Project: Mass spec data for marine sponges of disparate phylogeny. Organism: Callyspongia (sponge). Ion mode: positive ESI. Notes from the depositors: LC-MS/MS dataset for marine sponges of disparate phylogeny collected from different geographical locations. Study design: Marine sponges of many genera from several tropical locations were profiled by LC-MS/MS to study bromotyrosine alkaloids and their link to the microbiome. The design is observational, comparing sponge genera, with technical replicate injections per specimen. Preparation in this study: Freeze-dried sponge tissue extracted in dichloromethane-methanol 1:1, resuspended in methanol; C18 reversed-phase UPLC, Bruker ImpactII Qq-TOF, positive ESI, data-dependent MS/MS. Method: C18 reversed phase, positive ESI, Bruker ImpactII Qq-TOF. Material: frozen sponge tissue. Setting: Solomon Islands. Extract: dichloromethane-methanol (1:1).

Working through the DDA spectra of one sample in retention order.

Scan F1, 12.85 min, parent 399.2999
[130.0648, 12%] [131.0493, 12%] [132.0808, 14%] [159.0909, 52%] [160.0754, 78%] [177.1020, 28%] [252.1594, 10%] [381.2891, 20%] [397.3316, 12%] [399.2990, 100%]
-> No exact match. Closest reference: FA 18:1 amide of serotonin ([M+H]+ 441.3476), shifted by -42.0470 (-C3H6). Formula C25H38N2O2, [M+H]+. The scaffold is a hypothesis.
Peak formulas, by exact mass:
- 130.0648 C9H8N+
- 132.0808 C9H10N+
- 159.0909 C10H11N2+
- 160.0754 C10H10NO+
- 177.1020 C10H13N2O+
- 381.2891 C25H37N2O+ (loss of H2O)
- 399.2990 C25H39N2O2+ precursor

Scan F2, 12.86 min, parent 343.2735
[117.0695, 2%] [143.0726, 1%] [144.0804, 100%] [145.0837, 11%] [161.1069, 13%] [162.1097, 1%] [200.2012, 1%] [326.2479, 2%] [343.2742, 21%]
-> Level 2: tryptamine-C12:0 | C22H34N2O | [M+H]+ | CCCCCCCCCCCC(=O)NCCc1c[nH]c2ccccc12 Branching and double-bond position are not determined by this spectrum.
Peak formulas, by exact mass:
- 117.0695 C9H9+
- 144.0804 C10H10N+ (loss of C12H25NO)
- 161.1069 C10H13N2+ (loss of C12H22O)
- 200.2012 C12H26NO+ (loss of C10H9N)
- 326.2479 C22H32NO+ (loss of NH3)
- 343.2742 C22H35N2O+ precursor

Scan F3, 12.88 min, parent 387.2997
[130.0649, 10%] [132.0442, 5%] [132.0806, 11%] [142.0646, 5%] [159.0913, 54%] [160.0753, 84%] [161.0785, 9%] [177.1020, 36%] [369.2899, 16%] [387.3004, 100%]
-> C24H39N2O2+; most likely C24H38N2O2 as [M+H]+. No structure assigned. Likely class: Indoles and derivatives. (p = 0.93).
Peak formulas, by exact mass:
- 130.0649 C9H8N+
- 132.0442 C8H6NO+
- 132.0806 C9H10N+
- 142.0646 C10H8N+
- 159.0913 C10H11N2+
- 160.0753 C10H10NO+
- 177.1020 C10H13N2O+
- 369.2899 C24H37N2O+ (loss of H2O)
- 387.3004 C24H39N2O2+ precursor
Possible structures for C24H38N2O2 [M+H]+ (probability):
- N-[2-(5-hydroxy-1H-indol-3-yl)ethyl]tetradecanamide, CCCCCCCCCCCCCC(=O)NCCc1c[nH]c2ccc(O)cc12 (in silico) (0.11)
- none of these (0.89)
